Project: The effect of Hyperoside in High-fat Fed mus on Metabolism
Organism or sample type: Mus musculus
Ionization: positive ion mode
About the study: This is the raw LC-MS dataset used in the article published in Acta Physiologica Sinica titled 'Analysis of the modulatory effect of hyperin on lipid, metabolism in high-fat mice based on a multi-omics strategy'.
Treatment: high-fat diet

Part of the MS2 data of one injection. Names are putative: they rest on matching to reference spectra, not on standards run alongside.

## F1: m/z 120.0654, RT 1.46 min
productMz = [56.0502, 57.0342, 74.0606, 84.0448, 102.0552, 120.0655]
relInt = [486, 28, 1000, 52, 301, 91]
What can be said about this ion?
Composition C4H10NO3+; not identified further. Likely class: Carboxylic acids and derivatives. Confidence 1.00.
Annotated peaks: 120.0655 precursor; 102.0552 C4H8NO2+ loss of H2O; 84.0448 C4H6NO+ loss of 2 H2O; 74.0606 C3H8NO+ loss of CH2O2; 56.0502 C3H6N+ loss of CH2O2 + H2O

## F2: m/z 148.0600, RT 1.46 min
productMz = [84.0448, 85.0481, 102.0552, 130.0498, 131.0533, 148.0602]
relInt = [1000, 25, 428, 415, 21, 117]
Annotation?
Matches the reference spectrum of glutamic acid. Formula C5H9NO4, ion [M+H]+, structure O=C(O)CCC(N)C(=O)O. (Carboxylic acids and derivatives).
Annotated peaks: 148.0602 precursor; 130.0498 C5H8NO3+ loss of H2O; 102.0552 C4H8NO2+ loss of CH2O2; 84.0448 C4H6NO+ loss of CH2O2 + H2O

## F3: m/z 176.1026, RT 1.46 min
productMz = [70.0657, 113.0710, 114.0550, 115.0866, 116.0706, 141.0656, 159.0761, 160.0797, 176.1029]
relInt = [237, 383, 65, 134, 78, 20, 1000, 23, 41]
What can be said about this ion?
[M+H]+, C6H13N3O3, NC(=O)NCCCC(N)C(=O)O, Citrulline [level 2]. Belongs to Organic acids and derivatives / Carboxylic acids and derivatives.
Annotated peaks: 176.1029 precursor; 159.0761 C6H11N2O3+ loss of NH3; 141.0656 C6H9N2O2+ loss of H2O + NH3; 116.0706 C5H10NO2+ (piece *CCCC(N)C(=O)O); 115.0866 C5H11N2O+ loss of CH3NO2; 114.0550 C5H8NO2+ loss of CH6N2O; 113.0710 C5H9N2O+ loss of CH5NO2; 70.0657 C4H8N+ loss of C2H6N2O3

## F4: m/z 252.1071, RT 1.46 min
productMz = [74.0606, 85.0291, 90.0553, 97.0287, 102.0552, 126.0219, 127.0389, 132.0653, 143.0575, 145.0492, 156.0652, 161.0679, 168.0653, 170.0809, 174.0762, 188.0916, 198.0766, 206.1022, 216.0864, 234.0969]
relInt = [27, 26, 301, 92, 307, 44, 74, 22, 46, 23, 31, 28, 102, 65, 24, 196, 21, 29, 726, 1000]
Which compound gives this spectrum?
C9H18NO7+; most likely C9H17NO7 as [M+H]+. No structure assigned. Likely class: Carboxylic acids and derivatives. Confidence 0.99.
Candidates for C9H17NO7 [M+H]+, with the chance of each: N-(1-Deoxy-1-fructosyl)alanine, CC(NCC1(O)OC(CO)C(O)C1O)C(=O)O 0.21; N-(1-deoxy-fructopyranos-1-yl)-alanine betaine, CC(NCC1(O)OCC(O)C(O)C1O)C(=O)O 0.16; CC(NC(C=O)C(O)C(O)C(O)CO)C(=O)O 0.14; CC(NCC(=O)C(O)C(O)C(O)CO)C(=O)O 0.04; something else 0.45
Annotated peaks: 234.0969 C9H16NO6+ loss of H2O; 216.0864 C9H14NO5+ loss of 2 H2O; 188.0916 C8H14NO4+ loss of CH2O2 + H2O; 170.0809 C8H12NO3+ loss of CH6O4; 168.0653 C8H10NO3+ loss of CH8O4; 127.0389 C6H7O3+ loss of C3H11NO4; 102.0552 C4H8NO2+ loss of C5H10O5; 97.0287 C5H5O2+ loss of C4H13NO5; 90.0553 C3H8NO2+ loss of C6H10O5

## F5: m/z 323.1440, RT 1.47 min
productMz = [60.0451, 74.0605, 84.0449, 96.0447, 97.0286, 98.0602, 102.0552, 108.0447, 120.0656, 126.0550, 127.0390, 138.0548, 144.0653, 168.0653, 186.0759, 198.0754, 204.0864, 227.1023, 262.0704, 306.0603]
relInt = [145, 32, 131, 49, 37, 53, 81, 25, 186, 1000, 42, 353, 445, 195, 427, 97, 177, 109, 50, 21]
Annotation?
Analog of (NAG)(MUR)-None (CC(=O)NC1C(OC2C(CO)OC(O)C(N)C2OC(C)C(=O)O)OC(CO)C(O)C1O); mass difference -132.0423, -C5H8O4. (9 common, 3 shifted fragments) So [M+H]+ of C12H22N2O8. Treat the relationship as a lead only.
Annotated peaks: 204.0864 C8H14NO5+ loss of C4H9NO3; 186.0759 C8H12NO4+ loss of C4H11NO4; 168.0653 C8H10NO3+ loss of C4H13NO5; 144.0653 C6H10NO3+ loss of C6H13NO5; 138.0548 C7H8NO2+ loss of C5H15NO6; 127.0390 C6H7O3+ loss of C6H16N2O5; 126.0550 C6H8NO2+ loss of C6H15NO6; 120.0656 C4H10NO3+; 102.0552 C4H8NO2+; 98.0602 C5H8NO+; 96.0447 C5H6NO+; 84.0449 C4H6NO+

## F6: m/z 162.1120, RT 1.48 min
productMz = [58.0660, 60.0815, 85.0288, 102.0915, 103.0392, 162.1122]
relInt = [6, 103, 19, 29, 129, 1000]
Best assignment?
Composition C7H16NO3+; not identified further. Confidence 1.00.
Annotated peaks: 162.1122 precursor; 103.0392 C4H7O3+ loss of C3H9N; 102.0915 C5H12NO+ loss of C2H4O2; 85.0288 C4H5O2+ loss of C3H11NO; 60.0815 C3H10N+ loss of C4H6O3; 58.0660 C3H8N+ loss of C4H8O3

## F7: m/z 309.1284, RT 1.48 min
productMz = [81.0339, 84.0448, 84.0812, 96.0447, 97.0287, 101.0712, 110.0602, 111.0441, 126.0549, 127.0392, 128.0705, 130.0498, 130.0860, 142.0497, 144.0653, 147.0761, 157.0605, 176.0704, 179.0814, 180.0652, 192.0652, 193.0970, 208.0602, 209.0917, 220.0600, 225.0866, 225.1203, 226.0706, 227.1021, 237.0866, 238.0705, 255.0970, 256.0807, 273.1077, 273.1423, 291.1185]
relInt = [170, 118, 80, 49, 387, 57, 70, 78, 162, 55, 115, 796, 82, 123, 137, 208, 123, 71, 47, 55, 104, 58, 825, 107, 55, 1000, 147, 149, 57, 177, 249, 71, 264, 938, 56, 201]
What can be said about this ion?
C11H21N2O8+; most likely C11H20N2O8 as [M+H]+. No structure assigned. Likely class: Carboxylic acids and derivatives. Confidence 0.99.
Candidates for C11H20N2O8 [M+H]+, with the chance of each: NC(=O)CCC(NCC(=O)C(O)C(O)C(O)CO)C(=O)O 0.45; NC(=O)CCC(NC(C=O)C(O)C(O)C(O)CO)C(=O)O (in silico) 0.03; something else 0.52
Annotated peaks: 291.1185 C11H19N2O7+ loss of H2O; 273.1077 C11H17N2O6+ loss of 2 H2O; 256.0807 C11H14NO6+ loss of 2 H2O + NH3; 255.0970 C11H15N2O5+ loss of 3 H2O; 238.0705 C11H12NO5+ loss of H9NO3; 237.0866 C11H13N2O4+ loss of H8O4; 227.1021 C10H15N2O4+ loss of CH6O4; 226.0706 C10H12NO5+ loss of CH9NO3; 225.0866 C10H13N2O4+ loss of CH8O4; 220.0600 C11H10NO4+ loss of H11NO4; 209.0917 C10H13N2O3+ loss of CH8O5; 208.0602 C10H10NO4+ loss of CH11NO4; 193.0970 C10H13N2O2+ loss of CH8O6; 192.0652 C10H10NO3+ loss of CH11NO5; 180.0652 C9H10NO3+ loss of C2H11NO5; 179.0814 C9H11N2O2+ loss of C2H10O6; 176.0704 C10H10NO2+ loss of CH11NO6; 157.0605 C6H9N2O3+ loss of C5H12O5; 147.0761 C5H11N2O3+ loss of C6H10O5; 144.0653 C6H10NO3+ loss of C5H11NO5; 142.0497 C6H8NO3+ loss of C5H13NO5; 130.0860 C6H12NO2+ loss of C5H9NO6; 130.0498 C5H8NO3+ loss of C6H13NO5; 128.0705 C6H10NO2+ loss of C5H11NO6; 127.0392 C6H7O3+ loss of C5H14N2O5; 126.0549 C6H8NO2+ loss of C5H13NO6; 111.0441 C6H7O2+ loss of C5H14N2O6; 110.0602 C6H8NO+ loss of C5H13NO7; 101.0712 C4H9N2O+; 97.0287 C5H5O2+; 96.0447 C5H6NO+; 84.0812 C5H10N+; 84.0448 C4H6NO+; 81.0339 C5H5O+

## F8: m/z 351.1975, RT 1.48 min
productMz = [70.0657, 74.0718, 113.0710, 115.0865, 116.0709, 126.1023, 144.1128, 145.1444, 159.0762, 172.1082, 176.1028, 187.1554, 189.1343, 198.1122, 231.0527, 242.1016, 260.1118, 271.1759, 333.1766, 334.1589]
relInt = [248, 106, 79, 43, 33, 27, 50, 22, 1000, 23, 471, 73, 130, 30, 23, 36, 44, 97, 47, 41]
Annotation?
Composition C12H27N6O6+; not identified further. Likely class: Carboxylic acids and derivatives. Confidence 1.00.
Candidates for C6H13N3O3 [2M+H]+, with the chance of each: Citrulline, NC(=O)NCCCC(N)C(=O)O 0.30; something else 0.70
Annotated peaks: 189.1343 C7H17N4O2+ loss of C5H10N2O4; 187.1554 C8H19N4O+ loss of C4H8N2O5; 176.1028 C6H14N3O3+ loss of C6H13N3O3; 159.0762 C6H11N2O3+ loss of C6H16N4O3; 144.1128 C6H14N3O+; 115.0865 C5H11N2O+; 113.0710 C5H9N2O+; 70.0657 C4H8N+

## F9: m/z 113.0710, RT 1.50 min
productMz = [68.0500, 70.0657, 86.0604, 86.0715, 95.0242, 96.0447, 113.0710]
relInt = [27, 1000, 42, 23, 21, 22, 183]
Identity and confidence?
Composition C5H9N2O+; not identified further. Possibly formed in the source. Confidence 1.00.
Annotated peaks: 113.0710 precursor; 86.0604 C4H8NO+ loss of HCN; 70.0657 C4H8N+ loss of HNCO

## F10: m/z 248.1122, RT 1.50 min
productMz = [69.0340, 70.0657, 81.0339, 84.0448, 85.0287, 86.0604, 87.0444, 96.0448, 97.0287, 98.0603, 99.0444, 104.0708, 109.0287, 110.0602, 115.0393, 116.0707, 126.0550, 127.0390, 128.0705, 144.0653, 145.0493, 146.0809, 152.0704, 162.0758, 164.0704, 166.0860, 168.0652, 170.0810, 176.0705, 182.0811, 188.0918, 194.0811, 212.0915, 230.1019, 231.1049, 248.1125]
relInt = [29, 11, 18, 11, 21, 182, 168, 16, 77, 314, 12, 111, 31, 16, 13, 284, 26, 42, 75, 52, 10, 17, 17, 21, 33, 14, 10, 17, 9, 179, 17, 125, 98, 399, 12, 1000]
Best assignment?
Composition C10H18NO6+; not identified further. Likely class: Carboxylic acids and derivatives. Confidence 1.00.
Annotated peaks: 248.1125 precursor; 230.1019 C10H16NO5+ loss of H2O; 212.0915 C10H14NO4+ loss of 2 H2O; 194.0811 C10H12NO3+ loss of 3 H2O; 188.0918 C8H14NO4+ loss of C2H4O2; 182.0811 C9H12NO3+ loss of CH6O3; 170.0810 C8H12NO3+ loss of C2H6O3; 164.0704 C9H10NO2+ loss of CH8O4; 162.0758 C6H12NO4+ loss of C4H6O2; 152.0704 C8H10NO2+ loss of C2H8O4; 146.0809 C6H12NO3+ loss of C4H6O3; 144.0653 C6H10NO3+ loss of C4H8O3; 128.0705 C6H10NO2+ loss of C4H8O4; 127.0390 C6H7O3+ loss of C4H11NO3; 126.0550 C6H8NO2+ loss of C4H10O4; 116.0707 C5H10NO2+ loss of C5H8O4; 110.0602 C6H8NO+ loss of C4H10O5; 109.0287 C6H5O2+ loss of C4H13NO4; 104.0708 C4H10NO2+ loss of C6H8O4; 98.0603 C5H8NO+ loss of C5H10O5; 97.0287 C5H5O2+ loss of C5H13NO4; 96.0448 C5H6NO+ loss of C5H12O5; 87.0444 C4H7O2+ loss of C6H11NO4; 86.0604 C4H8NO+ loss of C6H10O5; 85.0287 C4H5O2+ loss of C6H13NO4; 81.0339 C5H5O+ loss of C5H13NO5; 69.0340 C4H5O+ loss of C6H13NO5

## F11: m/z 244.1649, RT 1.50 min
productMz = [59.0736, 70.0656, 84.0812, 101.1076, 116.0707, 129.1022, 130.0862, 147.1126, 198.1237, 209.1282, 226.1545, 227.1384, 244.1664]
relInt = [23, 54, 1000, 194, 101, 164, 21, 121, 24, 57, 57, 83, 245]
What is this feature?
Level 3: C11H21N3O3 | [M+H]+ | Lysylproline or isomer | NCCCCC(N)C(=O)N1CCCC1C(=O)O. Belongs to Organic acids and derivatives / Carboxylic acids and derivatives.
Annotated peaks: 244.1664 precursor; 227.1384 C11H19N2O3+ loss of NH3; 226.1545 C11H20N3O2+ loss of H2O; 209.1282 C11H17N2O2+ loss of H2O + NH3; 147.1126 C6H15N2O2+ loss of C5H7NO; 130.0862 C6H12NO2+ loss of C5H10N2O; 129.1022 C6H13N2O+ loss of C5H9NO2; 116.0707 C5H10NO2+ loss of C6H12N2O; 101.1076 C5H13N2+ loss of C6H9NO3; 84.0812 C5H10N+ loss of C6H12N2O3; 70.0656 C4H8N+ loss of C7H14N2O3

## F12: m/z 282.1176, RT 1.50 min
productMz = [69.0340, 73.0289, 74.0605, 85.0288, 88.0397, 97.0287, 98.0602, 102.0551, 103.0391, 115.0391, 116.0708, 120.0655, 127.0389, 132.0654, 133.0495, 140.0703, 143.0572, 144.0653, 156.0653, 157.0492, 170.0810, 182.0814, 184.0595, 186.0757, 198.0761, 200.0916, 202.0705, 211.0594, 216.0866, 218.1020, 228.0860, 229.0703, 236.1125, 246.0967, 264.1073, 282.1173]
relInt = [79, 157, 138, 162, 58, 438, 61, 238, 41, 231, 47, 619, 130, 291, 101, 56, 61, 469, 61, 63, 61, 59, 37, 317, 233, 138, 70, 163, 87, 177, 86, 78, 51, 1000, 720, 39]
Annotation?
C10H20NO8+; most likely C10H19NO8 as [M+H]+. No structure assigned. Confidence 0.98.
Candidates for C10H19NO8 [M+H]+, with the chance of each: CC(O)C(NCC1(O)OCC(O)C(O)C1O)C(=O)O 0.09; CC(O)C(NCC(=O)C(O)C(O)C(O)CO)C(=O)O 0.06; CC(O)C(NC(C=O)C(O)C(O)C(O)CO)C(=O)O (in silico) 0.06; N-(1-Deoxy-1-fructosyl)threonine, CC(O)C(NCC1(O)OC(CO)C(O)C1O)C(=O)O 0.04; something else 0.75
Annotated peaks: 282.1173 precursor; 264.1073 C10H18NO7+ loss of H2O; 246.0967 C10H16NO6+ loss of 2 H2O; 236.1125 C9H18NO6+ loss of CH2O2; 229.0703 C10H13O6+ loss of 2 H2O + NH3; 228.0860 C10H14NO5+ loss of 3 H2O; 218.1020 C9H16NO5+ loss of CH2O2 + H2O; 216.0866 C9H14NO5+ loss of CH6O3; 211.0594 C10H11O5+ loss of H9NO3; 202.0705 C8H12NO5+ loss of C2H8O3; 200.0916 C9H14NO4+ loss of CH6O4; 198.0761 C9H12NO4+ loss of CH8O4; 186.0757 C8H12NO4+ loss of C2H8O4; 182.0814 C9H12NO3+ loss of CH8O5; 170.0810 C8H12NO3+ loss of C2H8O5; 157.0492 C7H9O4+ loss of C3H11NO4; 156.0653 C7H10NO3+ loss of C3H10O5; 144.0653 C6H10NO3+ loss of C4H10O5; 140.0703 C7H10NO2+ loss of C3H10O6; 133.0495 C5H9O4+ loss of C5H11NO4; 132.0654 C5H10NO3+ loss of C5H10O5; 127.0389 C6H7O3+ loss of C4H13NO5; 120.0655 C4H10NO3+ loss of C6H10O5; 116.0708 C5H10NO2+ loss of C5H10O6; 115.0391 C5H7O3+ loss of C5H13NO5; 103.0391 C4H7O3+ loss of C6H13NO5; 102.0551 C4H8NO2+ loss of C6H12O6; 98.0602 C5H8NO+ loss of C5H12O7; 97.0287 C5H5O2+ loss of C5H15NO6; 88.0397 C3H6NO2+ loss of C7H14O6; 85.0288 C4H5O2+ loss of C6H15NO6; 74.0605 C3H8NO+; 73.0289 C3H5O2+; 69.0340 C4H5O+

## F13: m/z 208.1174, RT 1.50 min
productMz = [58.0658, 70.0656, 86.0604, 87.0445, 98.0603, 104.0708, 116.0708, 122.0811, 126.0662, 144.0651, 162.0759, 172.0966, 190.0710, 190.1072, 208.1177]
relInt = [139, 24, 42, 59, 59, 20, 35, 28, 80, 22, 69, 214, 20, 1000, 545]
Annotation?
C8H18NO5+; most likely C8H17NO5 as [M+H]+. No structure assigned. Likely class: Organooxygen compounds. Confidence 0.95.
Annotated peaks: 208.1177 precursor; 190.1072 C8H16NO4+ loss of H2O; 172.0966 C8H14NO3+ loss of 2 H2O; 162.0759 C6H12NO4+ loss of C2H6O; 98.0603 C5H8NO+ loss of C3H10O4; 87.0445 C4H7O2+ loss of C4H11NO3; 86.0604 C4H8NO+ loss of C4H10O4; 58.0658 C3H8N+ loss of C5H10O5

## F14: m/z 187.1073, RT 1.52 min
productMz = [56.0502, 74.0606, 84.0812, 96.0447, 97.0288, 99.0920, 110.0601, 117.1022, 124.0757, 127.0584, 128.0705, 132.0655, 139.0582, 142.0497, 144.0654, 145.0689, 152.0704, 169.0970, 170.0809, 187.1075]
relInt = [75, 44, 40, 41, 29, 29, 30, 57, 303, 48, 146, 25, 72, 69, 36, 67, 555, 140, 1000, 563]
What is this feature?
C8H15N2O3+; most likely C8H14N2O3 as [M+H]+. No structure assigned. Confidence 0.82.
Annotated peaks: 187.1075 precursor; 170.0809 C8H12NO3+ loss of NH3; 169.0970 C8H13N2O2+ loss of H2O; 152.0704 C8H10NO2+ loss of H2O + NH3; 142.0497 C6H8NO3+ loss of C2H7N; 128.0705 C6H10NO2+ loss of C2H5NO; 124.0757 C7H10NO+ loss of CH5NO2; 117.1022 C5H13N2O+ loss of C3H2O2; 96.0447 C5H6NO+ loss of C3H9NO2; 84.0812 C5H10N+ loss of C3H5NO3; 74.0606 C3H8NO+ loss of C5H7NO2; 56.0502 C3H6N+ loss of C5H9NO3

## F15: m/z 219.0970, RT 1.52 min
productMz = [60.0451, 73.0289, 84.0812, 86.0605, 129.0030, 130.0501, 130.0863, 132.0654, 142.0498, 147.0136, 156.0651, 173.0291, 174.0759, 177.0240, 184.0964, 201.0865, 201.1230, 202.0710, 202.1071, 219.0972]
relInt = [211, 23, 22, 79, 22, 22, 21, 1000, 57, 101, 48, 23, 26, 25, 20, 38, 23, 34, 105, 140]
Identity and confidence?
C8H15N2O5+; most likely C8H14N2O5 as [M+H]+. No structure assigned. Likely class: Carboxylic acids and derivatives. Confidence 0.98.
Candidates for C8H14N2O5 [M+H]+, with the chance of each: Serinyl-Hydroxyproline, NC(CO)C(=O)N1CC(O)CC1C(=O)O 0.34; something else 0.66
Annotated peaks: 219.0972 precursor; 156.0651 C7H10NO3+ loss of CH5NO2; 142.0498 C6H8NO3+ loss of C2H7NO2; 132.0654 C5H10NO3+ loss of C3H5NO2; 86.0605 C4H8NO+ loss of C4H7NO4; 60.0451 C2H6NO+ loss of C6H9NO4

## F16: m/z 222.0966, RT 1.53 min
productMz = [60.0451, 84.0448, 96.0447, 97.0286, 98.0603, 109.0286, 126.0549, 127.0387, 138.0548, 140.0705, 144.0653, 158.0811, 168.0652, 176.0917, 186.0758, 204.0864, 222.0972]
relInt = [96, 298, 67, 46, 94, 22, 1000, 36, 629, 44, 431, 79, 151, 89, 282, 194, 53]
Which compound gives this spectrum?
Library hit: N-acetylglucosamine; C8H15NO6; [M+H]+; CC(=O)NC1C(O)OC(CO)C(O)C1O. Ambiguous: N-Acetyl-D-Mannosamine (CC(=O)NC(C=O)C(O)C(O)C(O)CO) fits too. Belongs to Organooxygen compounds.
Annotated peaks: 222.0972 precursor; 204.0864 C8H14NO5+ loss of H2O; 186.0758 C8H12NO4+ loss of 2 H2O; 168.0652 C8H10NO3+ loss of 3 H2O; 144.0653 C6H10NO3+ loss of C2H6O3; 138.0548 C7H8NO2+ loss of CH8O4; 127.0387 C6H7O3+ loss of C2H9NO3; 126.0549 C6H8NO2+ loss of C2H8O4; 109.0286 C6H5O2+ loss of C2H11NO4; 98.0603 C5H8NO+ loss of C3H8O5; 97.0286 C5H5O2+ loss of C3H11NO4; 96.0447 C5H6NO+ loss of C3H10O5; 84.0448 C4H6NO+ loss of C4H10O5; 60.0451 C2H6NO+ loss of C6H10O5

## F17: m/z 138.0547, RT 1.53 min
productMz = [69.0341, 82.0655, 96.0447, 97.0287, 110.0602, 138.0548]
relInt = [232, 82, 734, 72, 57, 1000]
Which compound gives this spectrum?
Composition C7H8NO2+; not identified further. Confidence 1.00.
Annotated peaks: 138.0548 precursor; 110.0602 C6H8NO+ loss of CO; 97.0287 C5H5O2+ loss of C2H3N; 96.0447 C5H6NO+ loss of C2H2O; 82.0655 C5H8N+ loss of C2O2; 69.0341 C4H5O+ loss of C3H3NO

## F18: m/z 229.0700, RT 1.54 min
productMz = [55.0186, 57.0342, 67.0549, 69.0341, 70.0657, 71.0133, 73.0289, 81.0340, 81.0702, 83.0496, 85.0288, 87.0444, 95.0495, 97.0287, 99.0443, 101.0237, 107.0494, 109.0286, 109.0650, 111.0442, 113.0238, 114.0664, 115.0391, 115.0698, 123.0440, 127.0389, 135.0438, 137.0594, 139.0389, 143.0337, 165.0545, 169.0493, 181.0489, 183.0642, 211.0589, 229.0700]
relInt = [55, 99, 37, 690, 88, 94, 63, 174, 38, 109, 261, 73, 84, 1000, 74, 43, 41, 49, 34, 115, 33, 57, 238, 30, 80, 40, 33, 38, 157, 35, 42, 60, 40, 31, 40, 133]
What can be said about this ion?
Composition C10H13O6+; not identified further. Confidence 0.99.
Annotated peaks: 229.0700 precursor; 169.0493 C8H9O4+ loss of C2H4O2; 165.0545 C9H9O3+ loss of CH2O2 + H2O; 139.0389 C7H7O3+ loss of C3H6O3; 123.0440 C7H7O2+ loss of C3H6O4; 115.0391 C5H7O3+ loss of C5H6O3; 111.0442 C6H7O2+ loss of C4H6O4; 109.0286 C6H5O2+ loss of C4H8O4; 107.0494 C7H7O+ loss of C3H6O5; 101.0237 C4H5O3+ loss of C6H8O3; 99.0443 C5H7O2+ loss of C5H6O4; 97.0287 C5H5O2+ loss of C5H8O4; 95.0495 C6H7O+ loss of C4H6O5; 87.0444 C4H7O2+ loss of C6H6O4; 85.0288 C4H5O2+ loss of C6H8O4; 83.0496 C5H7O+ loss of C5H6O5; 81.0340 C5H5O+ loss of C5H8O5; 73.0289 C3H5O2+ loss of C7H8O4; 71.0133 C3H3O2+ loss of C7H10O4; 69.0341 C4H5O+ loss of C6H8O5; 57.0342 C3H5O+ loss of C7H8O5; 55.0186 C3H3O+ loss of C7H10O5
